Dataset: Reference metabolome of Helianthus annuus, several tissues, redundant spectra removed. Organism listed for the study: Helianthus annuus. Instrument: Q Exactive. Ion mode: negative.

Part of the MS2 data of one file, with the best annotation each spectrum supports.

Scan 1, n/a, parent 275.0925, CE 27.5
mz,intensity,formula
57.0345,25,C3H5O-
67.0189,22,C4H3O-
143.0505,32,C10H7O- (C5H8O4 lost)
144.0582,15,C10H8O-•
157.0658,23,C11H9O- (C4H6O4 lost)
159.0450,20,C10H7O2- (C5H8O3 lost)
159.0816,63,C11H11O- (C4H4O4 lost)
161.0607,18,C10H9O2- (C5H6O3 lost)
169.0653,16,
171.0816,56,C12H11O- (C3H4O4 lost)
173.0606,28,C11H9O2- (C4H6O3 lost)
183.0818,50,C13H11O- (C2H4O4 lost)
185.0607,19,C12H9O2- (C3H6O3 lost)
185.0970,25,C13H13O- (C2H2O4 lost)
186.0690,15,C12H10O2-•
187.0764,23,C12H11O2- (C3H4O3 lost)
195.0815,86,C14H11O- (CH4O4 lost)
197.0613,19,C13H9O2- (C2H6O3 lost)
198.0685,26,C13H10O2-•
201.0920,77,C13H13O2- (C2H2O3 lost)
211.0763,16,C14H11O2- (CH2O2 + H2O lost)
213.0920,74,C14H13O2- (CH2O3 lost)
215.0713,34,C13H11O3- (C2H4O2 lost)
231.1024,52,
239.0708,20,
245.0816,75,
257.0820,60,C15H13O4- (H2O lost)
275.0925,100,precursor
ID: Ion formula C15H15O5-; adduct and structure open. Confidence 1.00.

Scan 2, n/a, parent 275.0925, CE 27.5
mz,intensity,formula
57.0346,24,C3H5O-
67.0189,18,C4H3O-
109.0294,14,C6H5O2- (C9H10O3 lost)
123.0452,15,C7H7O2- (C8H8O3 lost)
143.0502,20,C10H7O- (C5H8O4 lost)
151.0402,29,C8H7O3- (C7H8O2 lost)
157.0657,18,C11H9O- (C4H6O4 lost)
159.0447,15,C10H7O2- (C5H8O3 lost)
159.0813,53,C11H11O- (C4H4O4 lost)
171.0815,47,C12H11O- (C3H4O4 lost)
173.0605,37,C11H9O2- (C4H6O3 lost)
183.0817,47,C13H11O- (C2H4O4 lost)
185.0606,24,C12H9O2- (C3H6O3 lost)
185.0968,20,C13H13O- (C2H2O4 lost)
186.0679,14,
187.0762,17,C12H11O2- (C3H4O3 lost)
189.0922,18,C12H13O2- (C3H2O3 lost)
195.0814,56,C14H11O- (CH4O4 lost)
197.0604,15,
198.0683,30,C13H10O2-•
201.0921,65,C13H13O2- (C2H2O3 lost)
213.0919,90,C14H13O2- (CH2O3 lost)
215.0707,28,
231.1025,65,C14H15O3- (CO2 lost)
239.0710,23,
245.0816,59,
257.0819,53,C15H13O4- (H2O lost)
275.0926,100,precursor
ID: Ion formula C15H15O5-; adduct and structure open. Confidence 1.00.

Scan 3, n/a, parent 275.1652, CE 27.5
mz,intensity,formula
59.0138,100,C2H3O2-
135.0817,6,C9H11O- (C8H12O2 lost)
215.1436,7,
233.1545,56,C15H21O2- (C2H2O lost)
234.1577,3,
275.1653,5,precursor
ID: Likely formula C17H24O3 ([M-H]-, ion C17H23O3-). Class: Prenol lipids. Confidence 0.97.

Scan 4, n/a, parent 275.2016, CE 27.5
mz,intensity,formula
150.1017,2,
157.9549,2,
231.2117,100,C17H27- (CO2 lost)
232.2143,8,
275.2029,14,precursor
ID: Ion formula C18H27O2-; adduct and structure open. Confidence 1.00.

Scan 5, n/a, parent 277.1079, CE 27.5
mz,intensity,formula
57.0345,17,C3H5O-
59.0137,6,C2H3O2-
69.0345,7,C4H5O-
81.0346,5,C5H5O- (C10H12O4 lost)
91.0553,6,C7H7- (C8H10O5 lost)
97.0294,9,C5H5O2- (C10H12O3 lost)
105.0711,8,C8H9- (C7H8O5 lost)
121.0659,19,C8H9O- (C7H8O4 lost)
123.0453,7,C7H7O2- (C8H10O3 lost)
133.0658,15,C9H9O- (C6H8O4 lost)
145.0659,17,C10H9O- (C5H8O4 lost)
149.0608,6,C9H9O2- (C6H8O3 lost)
157.0652,5,
159.0815,6,C11H11O- (C4H6O4 lost)
161.0603,6,C10H9O2- (C5H8O3 lost)
161.0971,32,C11H13O- (C4H4O4 lost)
163.0764,15,C10H11O2- (C5H6O3 lost)
175.0767,4,C11H11O2- (C4H6O3 lost)
185.0970,17,C13H13O- (C2H4O4 lost)
187.0756,8,
188.0840,6,
203.1076,100,C13H15O2- (C2H2O3 lost)
204.1110,6,
205.0868,8,C12H13O3- (C3H4O2 lost)
247.0973,70,
248.1007,5,
259.0966,7,
277.1081,17,precursor
ID: Ion formula C15H17O5-; adduct and structure open. Confidence 1.00.

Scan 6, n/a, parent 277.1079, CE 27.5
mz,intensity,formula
57.0345,19,C3H5O-
59.0136,9,C2H3O2-
91.0552,6,C7H7- (C8H10O5 lost)
95.0507,4,C6H7O- (C9H10O4 lost)
97.0294,7,C5H5O2- (C10H12O3 lost)
105.0707,9,C8H9- (C7H8O5 lost)
121.0660,20,C8H9O- (C7H8O4 lost)
123.0451,8,C7H7O2- (C8H10O3 lost)
133.0659,12,C9H9O- (C6H8O4 lost)
137.0608,5,C8H9O2- (C7H8O3 lost)
145.0659,12,C10H9O- (C5H8O4 lost)
149.0611,5,C9H9O2- (C6H8O3 lost)
157.0653,4,
159.0812,7,C11H11O- (C4H6O4 lost)
161.0608,7,C10H9O2- (C5H8O3 lost)
161.0971,33,C11H13O- (C4H4O4 lost)
163.0764,18,C10H11O2- (C5H6O3 lost)
183.0810,5,
185.0973,16,C13H13O- (C2H4O4 lost)
187.0763,9,C12H11O2- (C3H6O3 lost)
203.1078,100,C13H15O2- (C2H2O3 lost)
204.1110,5,
205.0857,7,
215.1072,4,
229.0859,5,
247.0976,67,C14H15O4- (CH2O lost)
259.0971,5,
277.1081,18,precursor
ID: Ion formula C15H17O5-; adduct and structure open. Confidence 1.00.

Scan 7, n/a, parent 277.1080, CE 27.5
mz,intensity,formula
69.0346,17,C4H5O-
83.0502,12,C5H7O- (C10H10O4 lost)
93.0710,2,
95.0504,2,
99.0449,3,
105.0707,3,
107.0501,4,C7H7O- (C8H10O4 lost)
107.0866,4,
111.0453,3,
120.0579,2,
121.0660,5,C8H9O- (C7H8O4 lost)
123.0814,3,
125.0244,3,
133.0661,4,
133.1023,5,C10H13- (C5H4O5 lost)
135.0816,8,C9H11O- (C6H6O4 lost)
151.0763,28,C9H11O2- (C6H6O3 lost)
155.0864,2,
161.0970,3,
171.1178,23,C13H15- (C2H2O5 lost)
173.0970,11,C12H13O- (C3H4O4 lost)
174.1037,3,
187.1131,7,C13H15O- (C2H2O4 lost)
189.1284,100,C13H17O- (C2O4 lost)
190.1309,6,
215.1074,11,C14H15O2- (CH2O3 lost)
233.1181,27,C14H17O3- (CO2 lost)
277.1078,53,precursor
ID: Ion formula C15H17O5-; adduct and structure open. Confidence 1.00.

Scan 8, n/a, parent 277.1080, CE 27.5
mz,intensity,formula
69.0346,19,C4H5O-
83.0502,13,C5H7O- (C10H10O4 lost)
93.0711,2,
95.0503,6,C6H7O- (C9H10O4 lost)
99.0451,4,C5H7O2- (C10H10O3 lost)
105.0708,3,
107.0501,5,C7H7O- (C8H10O4 lost)
107.0866,5,C8H11- (C7H6O5 lost)
111.0455,2,
120.0581,3,
121.0660,5,C8H9O- (C7H8O4 lost)
123.0817,3,
125.0246,4,
133.0660,4,
133.1025,8,C10H13- (C5H4O5 lost)
135.0817,8,C9H11O- (C6H6O4 lost)
147.0814,2,
151.0765,29,C9H11O2- (C6H6O3 lost)
169.1029,2,
171.1180,21,C13H15- (C2H2O5 lost)
173.0971,13,C12H13O- (C3H4O4 lost)
174.1048,3,
187.1130,7,C13H15O- (C2H2O4 lost)
189.1285,100,C13H17O- (C2O4 lost)
190.1319,6,
215.1075,10,C14H15O2- (CH2O3 lost)
233.1182,27,C14H17O3- (CO2 lost)
277.1080,51,precursor
ID: Ion formula C15H17O5-; adduct and structure open. Confidence 1.00.

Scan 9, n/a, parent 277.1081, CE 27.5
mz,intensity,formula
57.0345,33,C3H5O-
79.0554,6,C6H7- (C9H10O5 lost)
109.0296,6,C6H5O2- (C9H12O3 lost)
121.0658,5,C8H9O- (C7H8O4 lost)
133.0659,8,C9H9O- (C6H8O4 lost)
135.0452,5,C8H7O2- (C7H10O3 lost)
145.0659,11,C10H9O- (C5H8O4 lost)
157.0657,18,C11H9O- (C4H8O4 lost)
161.0972,9,C11H13O- (C4H4O4 lost)
163.0762,6,C10H11O2- (C5H6O3 lost)
171.0816,5,C12H11O- (C3H6O4 lost)
173.0609,5,C11H9O2- (C4H8O3 lost)
173.0968,18,C12H13O- (C3H4O4 lost)
175.0761,6,C11H11O2- (C4H6O3 lost)
185.0970,15,C13H13O- (C2H4O4 lost)
189.0923,5,C12H13O2- (C3H4O3 lost)
197.0972,19,C14H13O- (CH4O4 lost)
201.0551,8,
203.1078,38,C13H15O2- (C2H2O3 lost)
213.0918,7,
215.1075,38,C14H15O2- (CH2O3 lost)
231.1028,13,C14H15O3- (CH2O2 lost)
233.1183,14,C14H17O3- (CO2 lost)
241.0868,17,C15H13O3- (2 H2O lost)
247.0974,42,C14H15O4- (CH2O lost)
259.0974,99,C15H15O4- (H2O lost)
260.1001,8,
277.1081,100,precursor
ID: Ion formula C15H17O5-; adduct and structure open. Confidence 1.00.

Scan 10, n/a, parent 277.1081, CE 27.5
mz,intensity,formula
57.0345,44,C3H5O-
79.0552,5,C6H7- (C9H10O5 lost)
109.0294,7,C6H5O2- (C9H12O3 lost)
121.0657,7,C8H9O- (C7H8O4 lost)
133.0659,10,C9H9O- (C6H8O4 lost)
135.0449,7,C8H7O2- (C7H10O3 lost)
145.0658,11,C10H9O- (C5H8O4 lost)
146.0825,11,
157.0659,18,C11H9O- (C4H8O4 lost)
159.0448,5,C10H7O2- (C5H10O3 lost)
161.0971,13,C11H13O- (C4H4O4 lost)
163.0763,6,C10H11O2- (C5H6O3 lost)
170.0739,5,
173.0970,25,C12H13O- (C3H4O4 lost)
175.0765,9,C11H11O2- (C4H6O3 lost)
185.0971,21,C13H13O- (C2H4O4 lost)
197.0972,25,C14H13O- (CH4O4 lost)
200.0846,5,
201.0552,7,
203.1077,53,C13H15O2- (C2H2O3 lost)
215.1075,45,C14H15O2- (CH2O3 lost)
231.1024,6,C14H15O3- (CH2O2 lost)
233.1185,15,C14H17O3- (CO2 lost)
241.0872,9,C15H13O3- (2 H2O lost)
247.0973,46,
259.0974,100,C15H15O4- (H2O lost)
260.1012,9,
277.1077,85,precursor
ID: Ion formula C15H17O5-; adduct and structure open. Confidence 1.00.

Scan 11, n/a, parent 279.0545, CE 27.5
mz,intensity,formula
59.0138,5,C2H3O2-
71.0139,3,
79.9574,87,
80.9651,6,HO3S- (C10H14O4 lost)
85.0295,2,
95.9523,3,
96.9601,95,HO4S- (C10H14O3 lost)
99.0452,3,
101.0245,2,
125.0972,3,
137.0971,2,
157.0871,8,C8H13O3- (C2H2O4S lost)
163.0072,2,
180.0098,2,
191.0741,6,
199.0975,7,C10H15O4- (SO3 lost)
235.0646,2,
249.0436,20,C9H13O6S- (CH2O lost)
279.0546,100,precursor
ID: Likely formula C10H16O7S ([M-H]-, ion C10H15O7S-). Confidence 0.99.

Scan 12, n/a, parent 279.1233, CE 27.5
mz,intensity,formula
55.0187,5,C3H3O-
69.0346,8,C4H5O-
71.0503,3,C4H7O-
73.0295,80,C3H5O2-
83.0503,10,C5H7O- (C10H12O4 lost)
95.0503,4,C6H7O- (C9H12O4 lost)
96.9601,20,
97.0295,4,C5H5O2- (C10H14O3 lost)
105.0710,2,
107.0499,2,
107.0867,3,
120.9966,7,
121.0659,4,C8H9O- (C7H10O4 lost)
123.0816,5,C8H11O- (C7H8O4 lost)
135.0811,3,C9H11O- (C6H8O4 lost)
135.1182,3,
137.0967,7,C9H13O- (C6H6O4 lost)
161.0972,4,C11H13O- (C4H6O4 lost)
173.1339,13,C13H17- (C2H2O5 lost)
175.1125,4,C12H15O- (C3H4O4 lost)
187.1130,2,
189.1284,9,C13H17O- (C2H2O4 lost)
191.1444,55,C13H19O- (C2O4 lost)
192.1473,3,
217.1226,5,
235.1340,27,C14H19O3- (CO2 lost)
249.1129,5,
279.1235,100,precursor
ID: Ion formula C15H19O5-; adduct and structure open. Confidence 0.96.

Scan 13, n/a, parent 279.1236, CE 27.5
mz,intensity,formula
57.0345,14,C3H5O-
83.0503,4,C5H7O- (C10H12O4 lost)
90.9859,5,
97.0293,9,C5H5O2- (C10H14O3 lost)
109.0294,6,C6H5O2- (C9H14O3 lost)
109.0658,9,C7H9O- (C8H10O4 lost)
111.0454,6,C6H7O2- (C9H12O3 lost)
119.0867,4,C9H11- (C6H8O5 lost)
121.0660,7,C8H9O- (C7H10O4 lost)
122.0374,17,C7H6O2-•
123.0454,6,C7H7O2- (C8H12O3 lost)
124.0531,19,C7H8O2-•
125.0613,5,C7H9O2- (C8H10O3 lost)
129.0744,5,
135.0453,4,C8H7O2- (C7H12O3 lost)
137.0608,14,C8H9O2- (C7H10O3 lost)
139.0765,100,C8H11O2- (C7H8O3 lost)
140.0799,5,
147.0833,6,
168.0791,30,C9H12O3-•
171.0815,4,C12H11O- (C3H8O4 lost)
187.1128,23,C13H15O- (C2H4O4 lost)
190.0999,4,
205.1233,39,C13H17O2- (C2H2O3 lost)
217.1235,6,C14H17O2- (CH2O3 lost)
235.1338,8,C14H19O3- (CO2 lost)
261.1132,9,C15H17O4- (H2O lost)
279.1234,21,precursor
ID: Ion formula C15H19O5-; adduct and structure open. Confidence 1.00.

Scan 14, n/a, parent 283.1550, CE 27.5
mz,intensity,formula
71.0138,5,C3H3O2-
73.0294,8,C3H5O2-
87.0452,2,
96.9603,2,
99.0452,3,
121.0295,3,
122.0374,100,C7H6O2-•
136.0532,2,
149.0607,7,C9H9O2- (C6H14O3 lost)
150.0687,4,
151.0764,17,C9H11O2- (C6H12O3 lost)
153.0920,4,C9H13O2- (C6H10O3 lost)
177.0920,3,
179.1078,5,C11H15O2- (C4H8O3 lost)
191.1077,15,C12H15O2- (C3H8O3 lost)
207.1029,2,
217.1234,2,
229.1233,3,
235.1338,6,C14H19O3- (CH4O2 lost)
251.1290,14,C14H19O4- (CH4O lost)
253.1442,2,
265.1443,4,
283.1548,92,precursor
ID: Likely formula C15H24O5 ([M-H]-, ion C15H23O5-). Class: Prenol lipids. Confidence 1.00.
Chance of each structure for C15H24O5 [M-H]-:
  Cc1cc(O)c(C(C)CCC(O)C(C)(O)CO)cc1O (in silico), p=0.12
  other, p=0.88

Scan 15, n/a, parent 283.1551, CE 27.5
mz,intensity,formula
57.0344,3,C3H5O-
59.0138,3,C2H3O2-
71.0138,4,C3H3O2-
73.0295,5,C3H5O2-
96.9600,3,
97.0659,3,C6H9O- (C9H14O4 lost)
99.0453,3,C5H7O2- (C10H16O3 lost)
108.0454,3,
111.0817,4,C7H11O- (C8H12O4 lost)
122.0374,64,C7H6O2-•
124.0528,2,
149.0608,5,C9H9O2- (C6H14O3 lost)
150.0682,2,
151.0765,8,C9H11O2- (C6H12O3 lost)
152.0353,4,
153.0917,3,C9H13O2- (C6H10O3 lost)
165.0917,2,
179.1073,3,C11H15O2- (C4H8O3 lost)
191.1077,9,C12H15O2- (C3H8O3 lost)
207.1024,2,
217.1234,2,
221.1544,2,
229.1229,2,
235.1340,4,C14H19O3- (CH4O2 lost)
251.1288,8,C14H19O4- (CH4O lost)
253.1445,2,
265.1451,3,C15H21O4- (H2O lost)
283.1549,100,precursor
ID: Likely formula C15H24O5 ([M-H]-, ion C15H23O5-). Class: Prenol lipids. Confidence 0.98.
Chance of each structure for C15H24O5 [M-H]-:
  Cc1cc(O)c(C(C)CCC(O)C(C)(O)CO)cc1O (in silico), p=0.12
  other, p=0.88

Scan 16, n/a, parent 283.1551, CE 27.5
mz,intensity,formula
59.0138,100,C2H3O2-
73.0295,3,
283.1555,25,precursor
ID: Likely formula C15H24O5 ([M-H]-, ion C15H23O5-). Confidence 0.97.

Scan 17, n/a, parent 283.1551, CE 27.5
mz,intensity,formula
59.0138,100,C2H3O2-
73.0295,2,
80.0267,2,
189.1284,5,C13H17O- (C2H6O4 lost)
207.1389,21,C13H19O2- (C2H4O3 lost)
251.1295,3,
283.1554,12,precursor
ID: Likely formula C15H24O5 ([M-H]-, ion C15H23O5-). Confidence 0.97.

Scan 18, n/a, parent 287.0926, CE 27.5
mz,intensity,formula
71.0138,81,C3H3O2-
189.0556,17,C11H9O3- (C5H6O2 lost)
197.0610,2,
199.0769,3,
215.0711,44,C13H11O3- (C3H4O2 lost)
216.0758,3,
227.0358,2,
227.0708,3,
240.0427,6,
241.0502,4,
255.0661,13,C15H11O4- (CH4O lost)
258.0532,3,
259.0974,3,
287.0924,100,precursor
ID: Ion formula C16H15O5-; adduct and structure open. Confidence 0.99.

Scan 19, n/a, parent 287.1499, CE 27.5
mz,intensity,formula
59.0138,77,C2H3O2-
207.1388,3,C13H19O2- (CH4O4 lost)
209.1183,7,C12H17O3- (C2H6O3 lost)
225.1496,7,C13H21O3- (CH2O3 lost)
227.1286,54,C12H19O4- (C2H4O2 lost)
269.1393,20,
287.1498,100,precursor
ID: Ion formula C14H23O6-; adduct and structure open. Confidence 1.00.

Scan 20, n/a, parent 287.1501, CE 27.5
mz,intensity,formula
57.0345,17,C3H5O-
59.0138,46,C2H3O2-
71.0138,2,
71.0501,3,
73.0294,2,
115.0399,4,C5H7O3- (C9H16O3 lost)
153.1286,2,
155.0712,3,
165.1284,4,C11H17O- (C3H6O5 lost)
197.1182,4,C11H17O3- (C3H6O3 lost)
207.1386,4,
209.1183,5,C12H17O3- (C2H6O3 lost)
225.1497,12,C13H21O3- (CH2O3 lost)
227.1287,77,C12H19O4- (C2H4O2 lost)
228.1319,4,
245.1393,3,
251.1295,2,
269.1391,19,
287.1499,100,precursor
ID: Ion formula C14H23O6-; adduct and structure open. Confidence 1.00.

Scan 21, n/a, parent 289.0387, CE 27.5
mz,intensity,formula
59.0137,3,
79.9575,5,
151.0401,12,C8H7O3- (C3H6O4S lost)
157.0871,3,
179.0349,83,C9H7O4- (C2H6O3S lost)
180.0380,3,
194.0583,100,C10H10O4-•
195.0614,5,
201.0949,5,
209.0819,77,C11H13O4- (SO3 lost)
210.0853,2,
289.0387,62,precursor
ID: Likely formula C11H14O7S ([M-H]-, ion C11H13O7S-). Confidence 0.99.

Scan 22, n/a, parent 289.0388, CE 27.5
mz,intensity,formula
59.0137,2,
79.9574,47,
80.9651,17,HO3S-
119.0866,3,
133.0296,3,
151.0399,5,C8H7O3- (C3H6O4S lost)
161.0244,17,C9H5O3- (C2H8O4S lost)
179.0350,93,C9H7O4- (C2H6O3S lost)
180.0390,5,
194.0584,100,C10H10O4-•
195.0623,5,
209.0819,66,C11H13O4- (SO3 lost)
210.0856,3,
274.0156,2,
289.0389,66,precursor
ID: Likely formula C11H14O7S ([M-H]-, ion C11H13O7S-). Confidence 0.99.
